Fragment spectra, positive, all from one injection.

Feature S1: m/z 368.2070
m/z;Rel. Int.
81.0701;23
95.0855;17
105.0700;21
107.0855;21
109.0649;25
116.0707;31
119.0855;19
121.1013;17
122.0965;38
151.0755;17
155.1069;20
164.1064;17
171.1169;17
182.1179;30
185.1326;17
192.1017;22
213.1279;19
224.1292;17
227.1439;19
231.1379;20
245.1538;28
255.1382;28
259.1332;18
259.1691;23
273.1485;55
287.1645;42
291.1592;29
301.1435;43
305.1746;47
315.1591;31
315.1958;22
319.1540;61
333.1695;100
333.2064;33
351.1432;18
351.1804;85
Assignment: Ion formula C19H30NO6+; adduct and structure open. (p = 1.00). tR 8.1 min.
Annotated peaks: m/z 81.0701 C6H9+; m/z 95.0855 C7H11+; m/z 105.0700 C8H9+; m/z 107.0855 C8H11+; m/z 109.0649 C7H9O+; m/z 119.0855 C9H11+; m/z 121.1013 C9H13+; m/z 151.0755 C9H11O2+; m/z 155.1069 C9H15O2+; m/z 164.1064 C10H14NO+; m/z 171.1169 C13H15+; m/z 182.1179 C10H16NO2+; m/z 185.1326 C14H17+; m/z 192.1017 C11H14NO2+; m/z 224.1292 C12H18NO3+; m/z 227.1439 C16H19O+; m/z 231.1379 C15H19O2+; m/z 245.1538 C16H21O2+; m/z 255.1382 C17H19O2+; m/z 259.1332 C16H19O3+; m/z 259.1691 C17H23O2+; m/z 273.1485 C17H21O3+ loss of C2H9NO3; m/z 287.1645 C18H23O3+ loss of CH7NO3; m/z 291.1592 C17H23O4+ loss of C2H7NO2; m/z 301.1435 C18H21O4+ loss of CH9NO2; m/z 305.1746 C18H25O4+ loss of CH5NO2; m/z 315.1591 C19H23O4+ loss of 2 H2O + NH3; m/z 319.1540 C18H23O5+ loss of CH7NO; m/z 333.1695 C19H25O5+ loss of H2O + NH3; m/z 351.1804 C19H27O6+ loss of NH3

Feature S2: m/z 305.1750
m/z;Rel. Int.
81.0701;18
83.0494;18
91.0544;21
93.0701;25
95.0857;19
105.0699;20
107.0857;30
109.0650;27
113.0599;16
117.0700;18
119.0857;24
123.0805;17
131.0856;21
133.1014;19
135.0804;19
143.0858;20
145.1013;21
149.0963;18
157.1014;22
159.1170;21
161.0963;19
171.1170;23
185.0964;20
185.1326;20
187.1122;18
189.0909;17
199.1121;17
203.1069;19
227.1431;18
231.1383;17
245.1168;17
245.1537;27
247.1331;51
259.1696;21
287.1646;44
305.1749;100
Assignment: Ion formula C18H25O4+; adduct and structure open. (p = 1.00). tR 8.0 min.
Annotated peaks: m/z 81.0701 C6H9+; m/z 83.0494 C5H7O+; m/z 91.0544 C7H7+; m/z 93.0701 C7H9+; m/z 95.0857 C7H11+; m/z 105.0699 C8H9+; m/z 107.0857 C8H11+; m/z 109.0650 C7H9O+; m/z 113.0599 C6H9O2+; m/z 117.0700 C9H9+; m/z 119.0857 C9H11+; m/z 123.0805 C8H11O+; m/z 131.0856 C10H11+; m/z 133.1014 C10H13+; m/z 135.0804 C9H11O+; m/z 143.0858 C11H11+; m/z 145.1013 C11H13+; m/z 149.0963 C10H13O+; m/z 157.1014 C12H13+; m/z 159.1170 C12H15+; m/z 161.0963 C11H13O+; m/z 171.1170 C13H15+; m/z 185.0964 C13H13O+; m/z 185.1326 C14H17+; m/z 187.1122 C13H15O+; m/z 189.0909 C12H13O2+; m/z 199.1121 C14H15O+; m/z 203.1069 C13H15O2+; m/z 227.1431 C16H19O+ loss of C2H6O3; m/z 231.1383 C15H19O2+ loss of C3H6O2; m/z 245.1168 C15H17O3+ loss of C3H8O; m/z 245.1537 C16H21O2+ loss of C2H4O2; m/z 247.1331 C15H19O3+ loss of C3H6O; m/z 259.1696 C17H23O2+ loss of CH2O2; m/z 287.1646 C18H23O3+ loss of H2O; m/z 305.1749 precursor

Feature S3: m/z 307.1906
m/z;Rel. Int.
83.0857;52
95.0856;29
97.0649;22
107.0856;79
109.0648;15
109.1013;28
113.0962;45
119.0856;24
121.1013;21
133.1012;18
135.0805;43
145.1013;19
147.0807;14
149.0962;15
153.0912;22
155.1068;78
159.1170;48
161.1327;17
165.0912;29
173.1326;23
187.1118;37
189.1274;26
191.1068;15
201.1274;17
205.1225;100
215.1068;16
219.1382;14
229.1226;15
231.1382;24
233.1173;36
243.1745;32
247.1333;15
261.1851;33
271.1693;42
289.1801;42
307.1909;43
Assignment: Ion formula C18H27O4+; adduct and structure open. (p = 1.00). tR 8.1 min.
Annotated peaks: m/z 83.0857 C6H11+; m/z 95.0856 C7H11+; m/z 97.0649 C6H9O+; m/z 107.0856 C8H11+; m/z 109.0648 C7H9O+; m/z 109.1013 C8H13+; m/z 113.0962 C7H13O+; m/z 119.0856 C9H11+; m/z 121.1013 C9H13+; m/z 133.1012 C10H13+; m/z 135.0805 C9H11O+; m/z 145.1013 C11H13+; m/z 147.0807 C10H11O+; m/z 149.0962 C10H13O+; m/z 153.0912 C9H13O2+; m/z 155.1068 C9H15O2+; m/z 159.1170 C12H15+; m/z 161.1327 C12H17+; m/z 165.0912 C10H13O2+; m/z 173.1326 C13H17+; m/z 187.1118 C13H15O+; m/z 189.1274 C13H17O+; m/z 191.1068 C12H15O2+; m/z 201.1274 C14H17O+; m/z 205.1225 C13H17O2+; m/z 219.1382 C14H19O2+ loss of C4H8O2; m/z 229.1226 C15H17O2+ loss of C3H10O2; m/z 231.1382 C15H19O2+ loss of C3H8O2; m/z 233.1173 C14H17O3+ loss of C4H10O; m/z 243.1745 C17H23O+ loss of CH2O2 + H2O; m/z 247.1333 C15H19O3+ loss of C3H8O; m/z 261.1851 C17H25O2+ loss of CH2O2; m/z 271.1693 C18H23O2+ loss of 2 H2O; m/z 289.1801 C18H25O3+ loss of H2O; m/z 307.1909 precursor

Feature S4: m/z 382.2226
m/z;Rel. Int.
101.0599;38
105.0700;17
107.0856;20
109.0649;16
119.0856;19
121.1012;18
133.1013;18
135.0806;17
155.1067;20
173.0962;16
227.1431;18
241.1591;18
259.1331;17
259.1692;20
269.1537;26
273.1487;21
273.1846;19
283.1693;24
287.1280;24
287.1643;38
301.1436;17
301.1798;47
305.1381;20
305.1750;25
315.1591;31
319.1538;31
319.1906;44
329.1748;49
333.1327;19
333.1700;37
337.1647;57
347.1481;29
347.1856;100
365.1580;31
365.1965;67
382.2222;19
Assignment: C20H32NO6+; most likely C20H28O6 as [M+NH4]+. No structure assigned. (p = 0.97). tR 8.0 min.
Annotated peaks: m/z 101.0599 C5H9O2+; m/z 105.0700 C8H9+; m/z 107.0856 C8H11+; m/z 109.0649 C7H9O+; m/z 119.0856 C9H11+; m/z 121.1012 C9H13+; m/z 133.1013 C10H13+; m/z 135.0806 C9H11O+; m/z 155.1067 C9H15O2+; m/z 173.0962 C12H13O+; m/z 241.1591 C17H21O+; m/z 259.1692 C17H23O2+; m/z 269.1537 C18H21O2+; m/z 273.1487 C17H21O3+; m/z 273.1846 C18H25O2+; m/z 283.1693 C19H23O2+ loss of CH9NO4; m/z 287.1280 C17H19O4+ loss of C3H13NO2; m/z 287.1643 C18H23O3+ loss of C2H9NO3; m/z 301.1436 C18H21O4+ loss of C2H11NO2; m/z 301.1798 C19H25O3+ loss of CH7NO3; m/z 305.1381 C17H21O5+ loss of C3H11NO; m/z 305.1750 C18H25O4+ loss of C2H7NO2; m/z 315.1591 C19H23O4+ loss of CH9NO2; m/z 319.1538 C18H23O5+ loss of C2H9NO; m/z 319.1906 C19H27O4+ loss of CH5NO2; m/z 329.1748 C20H25O4+ loss of 2 H2O + NH3; m/z 333.1700 C19H25O5+ loss of CH7NO; m/z 337.1647 C18H25O6+ loss of C2H7N; m/z 347.1856 C20H27O5+ loss of H2O + NH3; m/z 365.1965 C20H29O6+ loss of NH3; m/z 382.2222 precursor

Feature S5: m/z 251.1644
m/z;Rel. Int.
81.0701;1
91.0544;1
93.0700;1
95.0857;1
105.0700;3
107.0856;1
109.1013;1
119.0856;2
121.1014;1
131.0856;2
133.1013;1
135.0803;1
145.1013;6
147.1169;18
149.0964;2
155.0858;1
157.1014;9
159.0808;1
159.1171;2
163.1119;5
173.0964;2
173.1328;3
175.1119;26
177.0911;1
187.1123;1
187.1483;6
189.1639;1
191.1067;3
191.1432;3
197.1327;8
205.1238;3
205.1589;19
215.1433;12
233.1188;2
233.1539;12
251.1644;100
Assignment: C15H23O3+; most likely C15H22O3 as [M+H]+. No structure assigned. (p = 0.93). tR 8.2 min.
Annotated peaks: m/z 91.0544 C7H7+; m/z 93.0700 C7H9+; m/z 95.0857 C7H11+; m/z 105.0700 C8H9+; m/z 107.0856 C8H11+; m/z 119.0856 C9H11+; m/z 121.1014 C9H13+; m/z 131.0856 C10H11+; m/z 133.1013 C10H13+; m/z 135.0803 C9H11O+; m/z 145.1013 C11H13+; m/z 147.1169 C11H15+; m/z 149.0964 C10H13O+; m/z 155.0858 C12H11+ loss of C3H12O3; m/z 157.1014 C12H13+ loss of C3H10O3; m/z 159.1171 C12H15+ loss of C3H8O3; m/z 163.1119 C11H15O+ loss of C4H8O2; m/z 173.0964 C12H13O+ loss of C3H10O2; m/z 173.1328 C13H17+ loss of C2H6O3; m/z 175.1119 C12H15O+ loss of C3H8O2; m/z 177.0911 C11H13O2+ loss of C4H10O; m/z 187.1123 C13H15O+ loss of C2H8O2; m/z 187.1483 C14H19+ loss of CH2O2 + H2O; m/z 189.1639 C14H21+ loss of CH2O3; m/z 191.1067 C12H15O2+ loss of C3H8O; m/z 191.1432 C13H19O+ loss of C2H4O2; m/z 197.1327 C15H17+ loss of 3 H2O; m/z 205.1589 C14H21O+ loss of CH2O2; m/z 215.1433 C15H19O+ loss of 2 H2O; m/z 233.1539 C15H21O2+ loss of H2O; m/z 251.1644 precursor

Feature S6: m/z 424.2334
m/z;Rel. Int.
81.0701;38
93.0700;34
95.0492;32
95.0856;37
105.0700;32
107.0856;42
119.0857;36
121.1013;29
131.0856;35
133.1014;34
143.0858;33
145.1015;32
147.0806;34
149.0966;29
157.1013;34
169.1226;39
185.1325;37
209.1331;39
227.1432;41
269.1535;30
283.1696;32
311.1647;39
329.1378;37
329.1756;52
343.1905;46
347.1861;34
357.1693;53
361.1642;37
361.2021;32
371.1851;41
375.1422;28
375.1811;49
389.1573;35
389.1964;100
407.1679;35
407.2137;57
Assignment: C22H34NO7+; most likely C22H30O7 as [M+NH4]+. No structure assigned. (p = 0.95). tR 8.0 min.
Annotated peaks: m/z 81.0701 C6H9+; m/z 93.0700 C7H9+; m/z 95.0492 C6H7O+; m/z 95.0856 C7H11+; m/z 105.0700 C8H9+; m/z 107.0856 C8H11+; m/z 119.0857 C9H11+; m/z 121.1013 C9H13+; m/z 131.0856 C10H11+; m/z 133.1014 C10H13+; m/z 143.0858 C11H11+; m/z 145.1015 C11H13+; m/z 147.0806 C10H11O+; m/z 149.0966 C10H13O+; m/z 157.1013 C12H13+; m/z 169.1226 C10H17O2+; m/z 185.1325 C14H17+; m/z 209.1331 C16H17+; m/z 227.1432 C16H19O+; m/z 283.1696 C19H23O2+; m/z 311.1647 C20H23O3+; m/z 329.1378 C19H21O5+ loss of C3H13NO2; m/z 329.1756 C20H25O4+ loss of C2H9NO3; m/z 343.1905 C21H27O4+ loss of CH7NO3; m/z 347.1861 C20H27O5+ loss of C2H7NO2; m/z 357.1693 C21H25O5+ loss of CH9NO2; m/z 361.1642 C20H25O6+ loss of C2H9NO; m/z 361.2021 C21H29O5+ loss of CH5NO2; m/z 371.1851 C22H27O5+ loss of 2 H2O + NH3; m/z 375.1811 C21H27O6+ loss of CH7NO; m/z 389.1964 C22H29O6+ loss of H2O + NH3

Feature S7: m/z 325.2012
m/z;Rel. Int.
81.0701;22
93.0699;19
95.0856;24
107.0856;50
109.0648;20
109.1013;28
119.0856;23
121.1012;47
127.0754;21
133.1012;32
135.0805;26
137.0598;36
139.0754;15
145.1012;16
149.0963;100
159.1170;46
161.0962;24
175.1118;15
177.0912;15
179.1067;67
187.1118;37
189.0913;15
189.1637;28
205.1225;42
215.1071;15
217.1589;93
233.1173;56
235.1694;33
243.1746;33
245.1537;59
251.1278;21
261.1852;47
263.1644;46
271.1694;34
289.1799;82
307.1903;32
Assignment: Ion formula C18H29O5+; adduct and structure open. (p = 1.00). tR 8.0 min.
Annotated peaks: m/z 81.0701 C6H9+; m/z 93.0699 C7H9+; m/z 95.0856 C7H11+; m/z 107.0856 C8H11+; m/z 109.0648 C7H9O+; m/z 109.1013 C8H13+; m/z 119.0856 C9H11+; m/z 121.1012 C9H13+; m/z 127.0754 C7H11O2+; m/z 133.1012 C10H13+; m/z 135.0805 C9H11O+; m/z 137.0598 C8H9O2+; m/z 139.0754 C8H11O2+; m/z 145.1012 C11H13+; m/z 149.0963 C10H13O+; m/z 159.1170 C12H15+; m/z 161.0962 C11H13O+; m/z 175.1118 C12H15O+; m/z 177.0912 C11H13O2+; m/z 179.1067 C11H15O2+; m/z 189.1637 C14H21+; m/z 205.1225 C13H17O2+; m/z 217.1589 C15H21O+; m/z 235.1694 C15H23O2+ loss of C3H6O3; m/z 243.1746 C17H23O+ loss of CH6O4; m/z 245.1537 C16H21O2+ loss of C2H8O3; m/z 251.1278 C14H19O4+ loss of C4H10O; m/z 261.1852 C17H25O2+ loss of CH2O2 + H2O; m/z 263.1644 C16H23O3+ loss of C2H6O2; m/z 271.1694 C18H23O2+ loss of 3 H2O; m/z 289.1799 C18H25O3+ loss of 2 H2O; m/z 307.1903 C18H27O4+ loss of H2O

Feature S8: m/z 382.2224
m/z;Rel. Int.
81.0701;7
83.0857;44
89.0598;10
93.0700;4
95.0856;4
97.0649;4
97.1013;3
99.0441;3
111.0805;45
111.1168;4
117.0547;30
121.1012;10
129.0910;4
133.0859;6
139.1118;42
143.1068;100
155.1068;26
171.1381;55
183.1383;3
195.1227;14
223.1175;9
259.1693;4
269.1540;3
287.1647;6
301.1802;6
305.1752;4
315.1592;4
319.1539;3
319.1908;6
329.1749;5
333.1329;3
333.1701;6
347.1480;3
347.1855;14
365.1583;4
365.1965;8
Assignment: C20H32NO6+; most likely C20H28O6 as [M+NH4]+. No structure assigned. (p = 0.99). tR 8.1 min.
Annotated peaks: m/z 81.0701 C6H9+; m/z 83.0857 C6H11+; m/z 89.0598 C4H9O2+; m/z 93.0700 C7H9+; m/z 97.0649 C6H9O+; m/z 111.0805 C7H11O+; m/z 117.0547 C5H9O3+; m/z 121.1012 C9H13+; m/z 129.0910 C7H13O2+; m/z 133.0859 C6H13O3+; m/z 139.1118 C9H15O+; m/z 143.1068 C8H15O2+; m/z 155.1068 C9H15O2+; m/z 171.1381 C10H19O2+; m/z 195.1227 C8H19O5+; m/z 223.1175 C9H19O6+; m/z 287.1647 C18H23O3+ loss of C2H9NO3; m/z 301.1802 C19H25O3+ loss of CH7NO3; m/z 315.1592 C19H23O4+ loss of CH9NO2; m/z 319.1908 C19H27O4+ loss of CH5NO2; m/z 329.1749 C20H25O4+ loss of 2 H2O + NH3; m/z 333.1701 C19H25O5+ loss of CH7NO; m/z 347.1855 C20H27O5+ loss of H2O + NH3; m/z 365.1965 C20H29O6+ loss of NH3

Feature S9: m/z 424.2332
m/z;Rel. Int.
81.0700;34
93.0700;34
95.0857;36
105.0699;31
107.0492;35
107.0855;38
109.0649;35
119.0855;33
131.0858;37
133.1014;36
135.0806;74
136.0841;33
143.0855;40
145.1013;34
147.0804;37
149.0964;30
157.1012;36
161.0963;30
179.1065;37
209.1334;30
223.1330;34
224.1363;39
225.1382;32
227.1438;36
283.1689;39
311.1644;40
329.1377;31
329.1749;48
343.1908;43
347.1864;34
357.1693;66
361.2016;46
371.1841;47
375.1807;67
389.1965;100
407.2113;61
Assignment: C22H34NO7+; most likely C22H30O7 as [M+NH4]+. No structure assigned. (p = 0.96). tR 8.1 min.
Annotated peaks: m/z 81.0700 C6H9+; m/z 93.0700 C7H9+; m/z 95.0857 C7H11+; m/z 105.0699 C8H9+; m/z 107.0492 C7H7O+; m/z 107.0855 C8H11+; m/z 109.0649 C7H9O+; m/z 119.0855 C9H11+; m/z 131.0858 C10H11+; m/z 133.1014 C10H13+; m/z 135.0806 C9H11O+; m/z 143.0855 C11H11+; m/z 145.1013 C11H13+; m/z 147.0804 C10H11O+; m/z 149.0964 C10H13O+; m/z 157.1012 C12H13+; m/z 161.0963 C11H13O+; m/z 179.1065 C11H15O2+; m/z 209.1334 C16H17+; m/z 223.1330 C13H19O3+; m/z 227.1438 C16H19O+; m/z 283.1689 C19H23O2+; m/z 311.1644 C20H23O3+; m/z 329.1377 C19H21O5+ loss of C3H13NO2; m/z 329.1749 C20H25O4+ loss of C2H9NO3; m/z 343.1908 C21H27O4+ loss of CH7NO3; m/z 347.1864 C20H27O5+ loss of C2H7NO2; m/z 357.1693 C21H25O5+ loss of CH9NO2; m/z 361.2016 C21H29O5+ loss of CH5NO2; m/z 375.1807 C21H27O6+ loss of CH7NO; m/z 389.1965 C22H29O6+ loss of H2O + NH3

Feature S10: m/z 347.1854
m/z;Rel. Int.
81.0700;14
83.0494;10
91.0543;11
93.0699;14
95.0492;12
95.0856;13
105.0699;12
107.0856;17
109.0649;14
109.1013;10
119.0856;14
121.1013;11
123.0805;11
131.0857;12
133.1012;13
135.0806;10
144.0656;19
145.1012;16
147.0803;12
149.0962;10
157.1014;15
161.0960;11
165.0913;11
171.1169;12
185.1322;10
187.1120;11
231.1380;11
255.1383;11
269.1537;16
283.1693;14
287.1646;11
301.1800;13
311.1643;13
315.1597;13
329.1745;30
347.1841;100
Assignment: Ion formula C20H27O5+; adduct and structure open. (p = 1.00). tR 8.0 min.
Annotated peaks: m/z 81.0700 C6H9+; m/z 83.0494 C5H7O+; m/z 91.0543 C7H7+; m/z 93.0699 C7H9+; m/z 95.0492 C6H7O+; m/z 95.0856 C7H11+; m/z 105.0699 C8H9+; m/z 107.0856 C8H11+; m/z 109.0649 C7H9O+; m/z 109.1013 C8H13+; m/z 119.0856 C9H11+; m/z 121.1013 C9H13+; m/z 123.0805 C8H11O+; m/z 131.0857 C10H11+; m/z 133.1012 C10H13+; m/z 135.0806 C9H11O+; m/z 145.1012 C11H13+; m/z 147.0803 C10H11O+; m/z 149.0962 C10H13O+; m/z 157.1014 C12H13+; m/z 161.0960 C11H13O+; m/z 165.0913 C10H13O2+; m/z 171.1169 C13H15+; m/z 185.1322 C14H17+; m/z 187.1120 C13H15O+; m/z 231.1380 C15H19O2+; m/z 255.1383 C17H19O2+ loss of C3H8O3; m/z 269.1537 C18H21O2+ loss of C2H6O3; m/z 283.1693 C19H23O2+ loss of CH2O2 + H2O; m/z 287.1646 C18H23O3+ loss of C2H4O2; m/z 301.1800 C19H25O3+ loss of CH2O2; m/z 311.1643 C20H23O3+ loss of 2 H2O; m/z 315.1597 C19H23O4+ loss of CH4O; m/z 329.1745 C20H25O4+ loss of H2O; m/z 347.1841 precursor

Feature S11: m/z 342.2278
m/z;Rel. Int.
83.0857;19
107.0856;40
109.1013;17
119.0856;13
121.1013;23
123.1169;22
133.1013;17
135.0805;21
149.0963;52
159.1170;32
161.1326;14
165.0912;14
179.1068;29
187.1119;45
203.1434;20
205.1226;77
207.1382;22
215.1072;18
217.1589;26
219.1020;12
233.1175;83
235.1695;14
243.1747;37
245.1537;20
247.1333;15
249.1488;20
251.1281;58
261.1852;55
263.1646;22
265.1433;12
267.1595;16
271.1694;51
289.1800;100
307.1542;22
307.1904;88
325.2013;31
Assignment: C18H32NO5+; most likely C18H28O5 as [M+NH4]+. No structure assigned. (p = 0.99). tR 8.0 min.
Annotated peaks: m/z 83.0857 C6H11+; m/z 107.0856 C8H11+; m/z 109.1013 C8H13+; m/z 119.0856 C9H11+; m/z 121.1013 C9H13+; m/z 123.1169 C9H15+; m/z 133.1013 C10H13+; m/z 135.0805 C9H11O+; m/z 149.0963 C10H13O+; m/z 159.1170 C12H15+; m/z 161.1326 C12H17+; m/z 165.0912 C10H13O2+; m/z 179.1068 C11H15O2+; m/z 187.1119 C13H15O+; m/z 207.1382 C13H19O2+; m/z 217.1589 C15H21O+; m/z 235.1695 C15H23O2+; m/z 243.1747 C17H23O+ loss of CH9NO4; m/z 245.1537 C16H21O2+ loss of C2H11NO3; m/z 247.1333 C15H19O3+ loss of C3H13NO2; m/z 249.1488 C15H21O3+ loss of C3H11NO2; m/z 261.1852 C17H25O2+ loss of CH7NO3; m/z 263.1646 C16H23O3+ loss of C2H9NO2; m/z 265.1433 C15H21O4+ loss of C3H11NO; m/z 267.1595 C15H23O4+ loss of C3H9NO; m/z 271.1694 C18H23O2+ loss of H9NO3; m/z 289.1800 C18H25O3+ loss of 2 H2O + NH3; m/z 307.1904 C18H27O4+ loss of H2O + NH3; m/z 325.2013 C18H29O5+ loss of NH3

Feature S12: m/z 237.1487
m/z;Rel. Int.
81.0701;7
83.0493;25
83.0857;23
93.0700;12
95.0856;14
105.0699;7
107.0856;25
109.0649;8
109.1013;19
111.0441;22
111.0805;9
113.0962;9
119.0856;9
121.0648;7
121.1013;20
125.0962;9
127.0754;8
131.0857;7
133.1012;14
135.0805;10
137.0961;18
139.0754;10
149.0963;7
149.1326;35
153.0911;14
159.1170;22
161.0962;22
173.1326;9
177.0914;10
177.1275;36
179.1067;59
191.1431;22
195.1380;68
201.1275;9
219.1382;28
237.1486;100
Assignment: C14H21O3+; most likely C14H20O3 as [M+H]+. No structure assigned. (p = 0.78). tR 8.2 min.
Annotated peaks: m/z 81.0701 C6H9+; m/z 83.0493 C5H7O+; m/z 83.0857 C6H11+; m/z 93.0700 C7H9+; m/z 95.0856 C7H11+; m/z 105.0699 C8H9+; m/z 107.0856 C8H11+; m/z 109.0649 C7H9O+; m/z 109.1013 C8H13+; m/z 111.0441 C6H7O2+; m/z 111.0805 C7H11O+; m/z 113.0962 C7H13O+; m/z 119.0856 C9H11+; m/z 121.0648 C8H9O+; m/z 121.1013 C9H13+; m/z 125.0962 C8H13O+; m/z 127.0754 C7H11O2+; m/z 131.0857 C10H11+; m/z 133.1012 C10H13+; m/z 135.0805 C9H11O+; m/z 137.0961 C9H13O+; m/z 139.0754 C8H11O2+ loss of C6H10O; m/z 149.0963 C10H13O+ loss of C4H8O2; m/z 149.1326 C11H17+ loss of C3H4O3; m/z 153.0911 C9H13O2+ loss of C5H8O; m/z 159.1170 C12H15+ loss of C2H6O3; m/z 161.0962 C11H13O+ loss of C3H8O2; m/z 173.1326 C13H17+ loss of CH2O2 + H2O; m/z 177.0914 C11H13O2+ loss of C3H8O; m/z 177.1275 C12H17O+ loss of C2H4O2; m/z 179.1067 C11H15O2+ loss of C3H6O; m/z 191.1431 C13H19O+ loss of CH2O2; m/z 195.1380 C12H19O2+ loss of C2H2O; m/z 201.1275 C14H17O+ loss of 2 H2O; m/z 219.1382 C14H19O2+ loss of H2O; m/z 237.1486 precursor

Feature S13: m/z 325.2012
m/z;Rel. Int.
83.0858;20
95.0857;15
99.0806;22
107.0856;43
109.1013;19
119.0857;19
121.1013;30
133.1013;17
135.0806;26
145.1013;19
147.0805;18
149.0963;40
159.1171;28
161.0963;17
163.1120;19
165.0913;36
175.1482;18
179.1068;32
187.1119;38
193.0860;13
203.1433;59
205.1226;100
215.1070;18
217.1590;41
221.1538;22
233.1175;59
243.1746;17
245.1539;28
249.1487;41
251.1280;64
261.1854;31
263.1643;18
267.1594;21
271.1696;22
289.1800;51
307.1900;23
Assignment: Ion formula C18H29O5+; adduct and structure open. (p = 0.99). tR 8.2 min.
Annotated peaks: m/z 83.0858 C6H11+; m/z 95.0857 C7H11+; m/z 99.0806 C6H11O+; m/z 107.0856 C8H11+; m/z 109.1013 C8H13+; m/z 119.0857 C9H11+; m/z 121.1013 C9H13+; m/z 133.1013 C10H13+; m/z 135.0806 C9H11O+; m/z 145.1013 C11H13+; m/z 147.0805 C10H11O+; m/z 149.0963 C10H13O+; m/z 159.1171 C12H15+; m/z 161.0963 C11H13O+; m/z 163.1120 C11H15O+; m/z 165.0913 C10H13O2+; m/z 175.1482 C13H19+; m/z 179.1068 C11H15O2+; m/z 193.0860 C11H13O3+; m/z 203.1433 C14H19O+; m/z 205.1226 C13H17O2+; m/z 217.1590 C15H21O+; m/z 221.1538 C14H21O2+; m/z 243.1746 C17H23O+ loss of CH6O4; m/z 245.1539 C16H21O2+ loss of C2H8O3; m/z 249.1487 C15H21O3+ loss of C3H8O2; m/z 251.1280 C14H19O4+ loss of C4H10O; m/z 261.1854 C17H25O2+ loss of CH2O2 + H2O; m/z 263.1643 C16H23O3+ loss of C2H6O2; m/z 267.1594 C15H23O4+ loss of C3H6O; m/z 271.1696 C18H23O2+ loss of 3 H2O; m/z 289.1800 C18H25O3+ loss of 2 H2O; m/z 307.1900 C18H27O4+ loss of H2O

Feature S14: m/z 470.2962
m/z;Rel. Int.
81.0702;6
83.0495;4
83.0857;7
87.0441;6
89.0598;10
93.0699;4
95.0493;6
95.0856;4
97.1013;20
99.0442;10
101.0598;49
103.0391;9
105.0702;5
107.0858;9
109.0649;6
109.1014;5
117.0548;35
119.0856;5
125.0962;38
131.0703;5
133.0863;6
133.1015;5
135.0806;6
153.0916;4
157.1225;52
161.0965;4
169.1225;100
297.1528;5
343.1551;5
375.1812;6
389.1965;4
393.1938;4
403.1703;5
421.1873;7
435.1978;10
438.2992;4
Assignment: C21H44NO10+; most likely C21H40O10 as [M+NH4]+. No structure assigned. Class: Carboxylic acids and derivatives. (p = 0.98). tR 8.0 min.
Annotated peaks: m/z 81.0702 C6H9+; m/z 83.0495 C5H7O+; m/z 83.0857 C6H11+; m/z 87.0441 C4H7O2+; m/z 89.0598 C4H9O2+; m/z 93.0699 C7H9+; m/z 95.0493 C6H7O+; m/z 95.0856 C7H11+; m/z 97.1013 C7H13+; m/z 99.0442 C5H7O2+; m/z 101.0598 C5H9O2+; m/z 103.0391 C4H7O3+; m/z 105.0702 C8H9+; m/z 107.0858 C8H11+; m/z 109.0649 C7H9O+; m/z 109.1014 C8H13+; m/z 117.0548 C5H9O3+; m/z 119.0856 C9H11+; m/z 125.0962 C8H13O+; m/z 131.0703 C6H11O3+; m/z 133.0863 C6H13O3+; m/z 133.1015 C10H13+; m/z 135.0806 C9H11O+; m/z 153.0916 C9H13O2+; m/z 157.1225 C9H17O2+; m/z 161.0965 C11H13O+; m/z 169.1225 C10H17O2+

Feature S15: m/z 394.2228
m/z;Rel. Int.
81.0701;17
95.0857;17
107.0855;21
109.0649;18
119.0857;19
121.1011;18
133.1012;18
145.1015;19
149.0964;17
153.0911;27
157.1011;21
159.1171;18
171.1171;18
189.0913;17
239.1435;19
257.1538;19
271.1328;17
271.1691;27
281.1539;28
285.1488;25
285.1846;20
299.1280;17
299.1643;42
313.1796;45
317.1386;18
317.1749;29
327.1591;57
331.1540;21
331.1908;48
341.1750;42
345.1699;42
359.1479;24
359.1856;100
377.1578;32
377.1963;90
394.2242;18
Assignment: C21H32NO6+; most likely C21H28O6 as [M+NH4]+. No structure assigned. (p = 0.97). tR 8.1 min.
Annotated peaks: m/z 81.0701 C6H9+; m/z 95.0857 C7H11+; m/z 107.0855 C8H11+; m/z 109.0649 C7H9O+; m/z 119.0857 C9H11+; m/z 121.1011 C9H13+; m/z 133.1012 C10H13+; m/z 145.1015 C11H13+; m/z 149.0964 C10H13O+; m/z 153.0911 C9H13O2+; m/z 157.1011 C12H13+; m/z 159.1171 C12H15+; m/z 171.1171 C13H15+; m/z 189.0913 C12H13O2+; m/z 257.1538 C17H21O2+; m/z 271.1691 C18H23O2+; m/z 281.1539 C19H21O2+; m/z 285.1488 C18H21O3+; m/z 285.1846 C19H25O2+; m/z 299.1280 C18H19O4+ loss of C3H13NO2; m/z 299.1643 C19H23O3+ loss of C2H9NO3; m/z 313.1796 C20H25O3+ loss of CH7NO3; m/z 317.1386 C18H21O5+ loss of C3H11NO; m/z 317.1749 C19H25O4+ loss of C2H7NO2; m/z 327.1591 C20H23O4+ loss of CH9NO2; m/z 331.1540 C19H23O5+ loss of C2H9NO; m/z 331.1908 C20H27O4+ loss of CH5NO2; m/z 341.1750 C21H25O4+ loss of 2 H2O + NH3; m/z 345.1699 C20H25O5+ loss of CH7NO; m/z 359.1856 C21H27O5+ loss of H2O + NH3; m/z 377.1963 C21H29O6+ loss of NH3; m/z 394.2242 precursor

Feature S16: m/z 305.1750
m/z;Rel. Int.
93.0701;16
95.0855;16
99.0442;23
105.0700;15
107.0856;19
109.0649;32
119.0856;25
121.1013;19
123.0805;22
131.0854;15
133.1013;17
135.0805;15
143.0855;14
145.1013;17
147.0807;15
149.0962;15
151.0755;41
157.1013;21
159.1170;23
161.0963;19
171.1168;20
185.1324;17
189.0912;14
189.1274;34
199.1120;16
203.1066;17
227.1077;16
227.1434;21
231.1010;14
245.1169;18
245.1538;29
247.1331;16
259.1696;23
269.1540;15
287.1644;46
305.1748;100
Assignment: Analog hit: parthenolide | C=C1C(=O)OC2C1CCC(C)=CCCC1(C)OC21 | [M+H]+ | delta +56.0262 | +C3H4O. Ion C18H25O4+, neutral C18H24O4. The link is tentative. tR 8.2 min.
Annotated peaks: m/z 93.0701 C7H9+; m/z 95.0855 C7H11+; m/z 105.0700 C8H9+; m/z 107.0856 C8H11+; m/z 109.0649 C7H9O+; m/z 119.0856 C9H11+; m/z 121.1013 C9H13+; m/z 123.0805 C8H11O+; m/z 131.0854 C10H11+; m/z 133.1013 C10H13+; m/z 135.0805 C9H11O+; m/z 143.0855 C11H11+; m/z 145.1013 C11H13+; m/z 147.0807 C10H11O+; m/z 149.0962 C10H13O+; m/z 151.0755 C9H11O2+; m/z 157.1013 C12H13+; m/z 159.1170 C12H15+; m/z 161.0963 C11H13O+; m/z 171.1168 C13H15+; m/z 185.1324 C14H17+; m/z 189.0912 C12H13O2+; m/z 189.1274 C13H17O+; m/z 199.1120 C14H15O+; m/z 203.1066 C13H15O2+; m/z 227.1077 C15H15O2+ loss of C3H10O2; m/z 227.1434 C16H19O+ loss of C2H6O3; m/z 231.1010 C14H15O3+ loss of C4H10O; m/z 245.1169 C15H17O3+ loss of C3H8O; m/z 245.1538 C16H21O2+ loss of C2H4O2; m/z 247.1331 C15H19O3+ loss of C3H6O; m/z 259.1696 C17H23O2+ loss of CH2O2; m/z 269.1540 C18H21O2+ loss of 2 H2O; m/z 287.1644 C18H23O3+ loss of H2O; m/z 305.1748 precursor

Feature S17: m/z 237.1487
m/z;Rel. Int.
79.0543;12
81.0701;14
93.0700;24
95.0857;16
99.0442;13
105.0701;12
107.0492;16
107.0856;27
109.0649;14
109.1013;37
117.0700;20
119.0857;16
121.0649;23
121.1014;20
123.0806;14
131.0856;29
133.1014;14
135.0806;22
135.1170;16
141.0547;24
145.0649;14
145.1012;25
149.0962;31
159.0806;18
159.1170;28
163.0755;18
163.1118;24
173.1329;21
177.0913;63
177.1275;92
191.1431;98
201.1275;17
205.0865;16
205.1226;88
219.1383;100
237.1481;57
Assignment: C14H21O3+; most likely C14H20O3 as [M+H]+. No structure assigned. (p = 0.88). tR 8.1 min.
Annotated peaks: m/z 79.0543 C6H7+; m/z 81.0701 C6H9+; m/z 93.0700 C7H9+; m/z 95.0857 C7H11+; m/z 99.0442 C5H7O2+; m/z 105.0701 C8H9+; m/z 107.0492 C7H7O+; m/z 107.0856 C8H11+; m/z 109.0649 C7H9O+; m/z 109.1013 C8H13+; m/z 117.0700 C9H9+; m/z 119.0857 C9H11+; m/z 121.0649 C8H9O+; m/z 121.1014 C9H13+; m/z 123.0806 C8H11O+; m/z 131.0856 C10H11+; m/z 133.1014 C10H13+; m/z 135.0806 C9H11O+; m/z 135.1170 C10H15+; m/z 141.0547 C7H9O3+ loss of C7H12; m/z 145.1012 C11H13+ loss of C3H8O3; m/z 149.0962 C10H13O+ loss of C4H8O2; m/z 159.0806 C11H11O+ loss of C3H10O2; m/z 159.1170 C12H15+ loss of C2H6O3; m/z 163.0755 C10H11O2+ loss of C4H10O; m/z 163.1118 C11H15O+ loss of C3H6O2; m/z 173.1329 C13H17+ loss of CH2O2 + H2O; m/z 177.0913 C11H13O2+ loss of C3H8O; m/z 177.1275 C12H17O+ loss of C2H4O2; m/z 191.1431 C13H19O+ loss of CH2O2; m/z 201.1275 C14H17O+ loss of 2 H2O; m/z 205.1226 C13H17O2+ loss of CH4O; m/z 219.1383 C14H19O2+ loss of H2O; m/z 237.1481 precursor

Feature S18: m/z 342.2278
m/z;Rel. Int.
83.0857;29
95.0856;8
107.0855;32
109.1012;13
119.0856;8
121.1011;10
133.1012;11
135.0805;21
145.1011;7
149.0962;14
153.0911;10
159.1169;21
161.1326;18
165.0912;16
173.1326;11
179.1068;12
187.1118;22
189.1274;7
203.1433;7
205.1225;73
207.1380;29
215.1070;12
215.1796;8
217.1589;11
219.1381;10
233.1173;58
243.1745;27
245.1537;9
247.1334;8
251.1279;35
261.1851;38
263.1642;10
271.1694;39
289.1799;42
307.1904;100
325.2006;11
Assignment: C18H32NO5+; most likely C18H28O5 as [M+NH4]+. No structure assigned. (p = 0.99). tR 8.1 min.
Annotated peaks: m/z 83.0857 C6H11+; m/z 95.0856 C7H11+; m/z 107.0855 C8H11+; m/z 109.1012 C8H13+; m/z 119.0856 C9H11+; m/z 121.1011 C9H13+; m/z 133.1012 C10H13+; m/z 135.0805 C9H11O+; m/z 145.1011 C11H13+; m/z 149.0962 C10H13O+; m/z 153.0911 C9H13O2+; m/z 159.1169 C12H15+; m/z 161.1326 C12H17+; m/z 165.0912 C10H13O2+; m/z 173.1326 C13H17+; m/z 179.1068 C11H15O2+; m/z 187.1118 C13H15O+; m/z 207.1380 C13H19O2+; m/z 215.1796 C16H23+; m/z 217.1589 C15H21O+; m/z 243.1745 C17H23O+ loss of CH9NO4; m/z 245.1537 C16H21O2+ loss of C2H11NO3; m/z 247.1334 C15H19O3+ loss of C3H13NO2; m/z 261.1851 C17H25O2+ loss of CH7NO3; m/z 263.1642 C16H23O3+ loss of C2H9NO2; m/z 271.1694 C18H23O2+ loss of H9NO3; m/z 289.1799 C18H25O3+ loss of 2 H2O + NH3; m/z 307.1904 C18H27O4+ loss of H2O + NH3; m/z 325.2006 C18H29O5+ loss of NH3

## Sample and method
Source given for the study: Ocean Environmental Samples
MS platform: Q Exactive
Study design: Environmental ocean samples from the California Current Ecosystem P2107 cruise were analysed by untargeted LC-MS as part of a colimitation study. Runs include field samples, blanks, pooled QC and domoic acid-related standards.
Method: Q Exactive
Study: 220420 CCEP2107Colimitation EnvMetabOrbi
